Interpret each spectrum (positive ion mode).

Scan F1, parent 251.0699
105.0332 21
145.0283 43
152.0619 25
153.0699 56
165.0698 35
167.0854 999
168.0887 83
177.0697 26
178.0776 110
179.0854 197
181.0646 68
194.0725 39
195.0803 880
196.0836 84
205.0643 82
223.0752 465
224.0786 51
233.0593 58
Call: The ion is C16H11O3+. Eluted at 18.4 min.
Assigned peaks: 233.0593 C16H9O2+ (loss of H2O); 223.0752 C15H11O2+ (loss of CO); 205.0643 C15H9O+ (loss of CH2O2); 195.0803 C14H11O+ (loss of C2O2); 181.0646 C13H9O+ (loss of C3H2O2); 179.0854 C14H11+ (loss of C2O3); 178.0776 C14H10+•; 167.0854 C13H11+ (loss of C3O3); 153.0699 C12H9+ (loss of C4H2O3); 145.0283 C9H5O2+

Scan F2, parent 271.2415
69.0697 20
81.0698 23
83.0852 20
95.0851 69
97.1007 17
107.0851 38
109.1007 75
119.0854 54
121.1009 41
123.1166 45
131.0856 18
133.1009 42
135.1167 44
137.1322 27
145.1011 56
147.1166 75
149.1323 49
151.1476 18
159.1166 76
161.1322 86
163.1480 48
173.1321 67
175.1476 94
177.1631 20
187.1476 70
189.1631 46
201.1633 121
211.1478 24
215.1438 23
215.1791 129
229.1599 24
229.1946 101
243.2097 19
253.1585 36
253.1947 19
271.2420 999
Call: The ion is C20H31+. Eluted at 18.1 min.
Assigned peaks: 271.2420 precursor; 243.2097 C18H27+ (loss of C2H4); 229.1946 C17H25+ (loss of C3H6); 215.1791 C16H23+ (loss of C4H8); 201.1633 C15H21+ (loss of C5H10); 189.1631 C14H21+ (loss of C6H10); 187.1476 C14H19+ (loss of C6H12); 177.1631 C13H21+ (loss of C7H10); 175.1476 C13H19+ (loss of C7H12); 173.1321 C13H17+ (loss of C7H14); 163.1480 C12H19+; 161.1322 C12H17+; 159.1166 C12H15+; 151.1476 C11H19+; 149.1323 C11H17+; 147.1166 C11H15+; 145.1011 C11H13+; 137.1322 C10H17+; 135.1167 C10H15+; 133.1009 C10H13+; 131.0856 C10H11+; 123.1166 C9H15+; 121.1009 C9H13+; 119.0854 C9H11+; 109.1007 C8H13+; 107.0851 C8H11+; 97.1007 C7H13+; 95.0851 C7H11+; 83.0852 C6H11+; 81.0698 C6H9+; 69.0697 C5H9+

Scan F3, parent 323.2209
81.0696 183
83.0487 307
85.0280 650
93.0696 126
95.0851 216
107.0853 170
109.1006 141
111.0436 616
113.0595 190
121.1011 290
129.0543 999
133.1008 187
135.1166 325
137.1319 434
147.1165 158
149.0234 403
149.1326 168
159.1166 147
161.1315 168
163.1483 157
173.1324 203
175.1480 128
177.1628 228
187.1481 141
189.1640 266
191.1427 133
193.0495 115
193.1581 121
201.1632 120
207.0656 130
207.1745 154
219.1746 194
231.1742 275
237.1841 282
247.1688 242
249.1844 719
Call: Ion formula probably C19H31O4+. Eluted at 18.3 min.
Assigned peaks: 249.1844 C16H25O2+ (loss of C3H6O2); 247.1688 C16H23O2+ (loss of C3H8O2); 237.1841 C15H25O2+ (loss of C4H6O2); 231.1742 C16H23O+ (loss of C3H8O3); 219.1746 C15H23O+; 207.1745 C14H23O+; 201.1632 C15H21+; 193.1581 C13H21O+; 191.1427 C13H19O+; 189.1640 C14H21+; 187.1481 C14H19+; 177.1628 C13H21+; 175.1480 C13H19+; 173.1324 C13H17+; 163.1483 C12H19+; 161.1315 C12H17+; 159.1166 C12H15+; 149.1326 C11H17+; 149.0234 C8H5O3+; 147.1165 C11H15+; 137.1319 C10H17+; 135.1166 C10H15+; 133.1008 C10H13+; 129.0543 C6H9O3+; 121.1011 C9H13+; 113.0595 C6H9O2+; 111.0436 C6H7O2+; 109.1006 C8H13+; 107.0853 C8H11+; 95.0851 C7H11+; 93.0696 C7H9+; 85.0280 C4H5O2+; 83.0487 C5H7O+; 81.0696 C6H9+

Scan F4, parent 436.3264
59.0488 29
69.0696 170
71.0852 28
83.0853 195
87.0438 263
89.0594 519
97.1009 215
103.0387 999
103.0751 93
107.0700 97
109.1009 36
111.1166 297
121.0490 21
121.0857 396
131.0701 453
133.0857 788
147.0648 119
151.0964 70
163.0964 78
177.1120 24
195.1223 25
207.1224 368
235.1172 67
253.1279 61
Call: Ion C22H46NO7+, likely [M+NH4]+ of C22H42O7; structure open. Eluted at 18.6 min.
Assigned peaks: 253.1279 C10H21O7+; 235.1172 C10H19O6+; 207.1224 C9H19O5+; 163.0964 C7H15O4+; 151.0964 C6H15O4+; 147.0648 C6H11O4+; 133.0857 C6H13O3+; 131.0701 C6H11O3+; 121.0857 C5H13O3+; 111.1166 C8H15+; 107.0700 C4H11O3+; 103.0751 C5H11O2+; 103.0387 C4H7O3+; 97.1009 C7H13+; 89.0594 C4H9O2+; 87.0438 C4H7O2+; 83.0853 C6H11+; 69.0696 C5H9+

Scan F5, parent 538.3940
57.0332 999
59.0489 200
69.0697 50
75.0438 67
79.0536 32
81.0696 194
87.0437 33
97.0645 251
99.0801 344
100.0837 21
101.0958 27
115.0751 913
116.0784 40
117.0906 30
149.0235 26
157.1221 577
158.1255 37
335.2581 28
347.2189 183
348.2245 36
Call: Ion C27H56NO9+, likely [M+NH4]+ of C27H52O9; structure open. Likely class: Organooxygen compounds. Eluted at 18.3 min.
Assigned peaks: 157.1221 C9H17O2+; 115.0751 C6H11O2+; 99.0801 C6H11O+; 97.0645 C6H9O+; 81.0696 C6H9+; 75.0438 C3H7O2+; 69.0697 C5H9+; 59.0489 C3H7O+; 57.0332 C3H5O+

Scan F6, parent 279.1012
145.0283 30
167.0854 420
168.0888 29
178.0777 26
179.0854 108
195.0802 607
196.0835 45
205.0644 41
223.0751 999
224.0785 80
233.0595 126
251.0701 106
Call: The ion is C18H15O3+. Eluted at 18.4 min.
Assigned peaks: 251.0701 C16H11O3+ (loss of C2H4); 233.0595 C16H9O2+ (loss of C2H6O); 223.0751 C15H11O2+ (loss of C3H4O); 205.0644 C15H9O+ (loss of C3H6O2); 195.0802 C14H11O+ (loss of C4H4O2); 179.0854 C14H11+; 167.0854 C13H11+

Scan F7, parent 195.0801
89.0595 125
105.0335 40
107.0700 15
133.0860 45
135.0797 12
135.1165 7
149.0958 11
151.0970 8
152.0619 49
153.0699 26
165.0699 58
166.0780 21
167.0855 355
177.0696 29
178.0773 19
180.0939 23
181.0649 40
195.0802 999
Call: The ion is C14H11O+. Eluted at 18.4 min.
Assigned peaks: 195.0802 precursor; 181.0649 C13H9O+ (loss of CH2); 177.0696 C14H9+ (loss of H2O); 167.0855 C13H11+ (loss of CO); 165.0699 C13H9+ (loss of CH2O); 153.0699 C12H9+ (loss of C2H2O); 152.0619 C12H8+•; 105.0335 C7H5O+ (loss of C7H6)

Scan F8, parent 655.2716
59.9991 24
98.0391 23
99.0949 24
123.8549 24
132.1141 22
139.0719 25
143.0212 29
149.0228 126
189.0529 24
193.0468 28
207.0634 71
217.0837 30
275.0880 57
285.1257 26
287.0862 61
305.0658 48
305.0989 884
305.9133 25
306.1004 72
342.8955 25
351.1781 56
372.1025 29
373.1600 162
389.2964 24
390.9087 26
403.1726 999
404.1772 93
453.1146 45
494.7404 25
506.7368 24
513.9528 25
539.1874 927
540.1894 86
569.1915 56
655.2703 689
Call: Ion C33H44NaO12+, likely [M+Na]+ of C33H44O12; structure open. Eluted at 18.2 min.
Assigned peaks: 655.2703 precursor; 539.1874 C27H32NaO10+; 453.1146 C22H22NaO9+; 403.1726 C20H28NaO7+; 351.1781 C17H28NaO6+; 305.0989 C14H18NaO6+; 305.0658 C15H13O7+; 275.0880 C13H16NaO5+; 149.0228 C8H5O3+

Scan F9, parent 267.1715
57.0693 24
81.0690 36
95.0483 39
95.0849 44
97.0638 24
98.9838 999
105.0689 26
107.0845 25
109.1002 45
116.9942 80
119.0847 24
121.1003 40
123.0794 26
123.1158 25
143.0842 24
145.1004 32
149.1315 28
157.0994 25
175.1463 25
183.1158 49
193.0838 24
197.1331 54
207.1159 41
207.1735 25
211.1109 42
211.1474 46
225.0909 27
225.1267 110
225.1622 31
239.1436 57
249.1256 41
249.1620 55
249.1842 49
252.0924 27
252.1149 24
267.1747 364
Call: Ion C12H28O4P+, likely [M+H]+ of C12H27O4P; structure open. Likely class: Organic phosphoric acids and derivatives. Eluted at 18.1 min.
Assigned peaks: 121.1003 C9H13+; 109.1002 C8H13+; 98.9838 H4O4P+; 95.0849 C7H11+
Ranked candidates for C12H27O4P [M+H]+: Tributyl phosphate, CCCCOP(=O)(OCCCC)OCCCC, p=0.18; none of these, p=0.82

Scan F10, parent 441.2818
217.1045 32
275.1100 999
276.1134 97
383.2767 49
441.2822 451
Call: Ion C22H42NaO7+, likely [M+Na]+ of C22H42O7; structure open. Another ion of the same compound would help confirm this. Eluted at 18.6 min.
Assigned peaks: 441.2822 precursor; 383.2767 C20H40NaO5+ (loss of C2H2O2); 275.1100 C10H20NaO7+

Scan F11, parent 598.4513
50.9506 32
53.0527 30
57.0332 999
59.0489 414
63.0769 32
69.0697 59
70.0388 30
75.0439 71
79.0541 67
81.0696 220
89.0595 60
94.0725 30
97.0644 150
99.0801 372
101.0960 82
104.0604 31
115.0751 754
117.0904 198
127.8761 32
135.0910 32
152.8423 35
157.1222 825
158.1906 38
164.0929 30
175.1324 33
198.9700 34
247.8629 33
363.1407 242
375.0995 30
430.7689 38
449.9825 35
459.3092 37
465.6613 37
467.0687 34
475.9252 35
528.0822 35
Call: Ion C30H64NO10+, likely [M+NH4]+ of C30H60O10; structure open. Likely class: Organooxygen compounds. Eluted at 18.5 min.
Assigned peaks: 157.1222 C9H17O2+; 117.0904 C6H13O2+; 115.0751 C6H11O2+; 101.0960 C6H13O+; 99.0801 C6H11O+; 97.0644 C6H9O+; 89.0595 C4H9O2+; 81.0696 C6H9+; 79.0541 C6H7+; 75.0439 C3H7O2+; 69.0697 C5H9+; 59.0489 C3H7O+; 57.0332 C3H5O+
Ranked candidates for C30H60O10 [M+NH4]+: C=CCOCC(C)OCC(C)OCC(C)OCC(C)OCC(C)OCC(C)OCC(C)OCC(C)OCC(C)O (in silico), p=0.18; C=CCOC(C)COC(C)COC(C)COC(C)COC(C)COC(C)COC(C)COC(C)COC(C)CO (in silico), p=0.05; none of these, p=0.77

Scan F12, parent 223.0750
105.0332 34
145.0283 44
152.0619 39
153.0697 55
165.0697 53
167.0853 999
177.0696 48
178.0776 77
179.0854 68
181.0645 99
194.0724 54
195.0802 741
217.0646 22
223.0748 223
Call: The ion is C15H11O2+. Eluted at 18.4 min.
Assigned peaks: 223.0748 precursor; 195.0802 C14H11O+ (loss of CO); 181.0645 C13H9O+ (loss of C2H2O); 179.0854 C14H11+ (loss of CO2); 177.0696 C14H9+ (loss of CH2O2); 167.0853 C13H11+ (loss of C2O2); 165.0697 C13H9+ (loss of C2H2O2); 153.0697 C12H9+ (loss of C3H2O2); 145.0283 C9H5O2+ (loss of C6H6)

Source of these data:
Source given for the study: environmental samples
Instrument: Q Exactive
Preparation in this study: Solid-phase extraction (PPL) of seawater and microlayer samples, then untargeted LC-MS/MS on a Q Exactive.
Sample metadata: material: filter; setting: seaspray mesocosm; extract: solid-phase extraction (PPL)
Title: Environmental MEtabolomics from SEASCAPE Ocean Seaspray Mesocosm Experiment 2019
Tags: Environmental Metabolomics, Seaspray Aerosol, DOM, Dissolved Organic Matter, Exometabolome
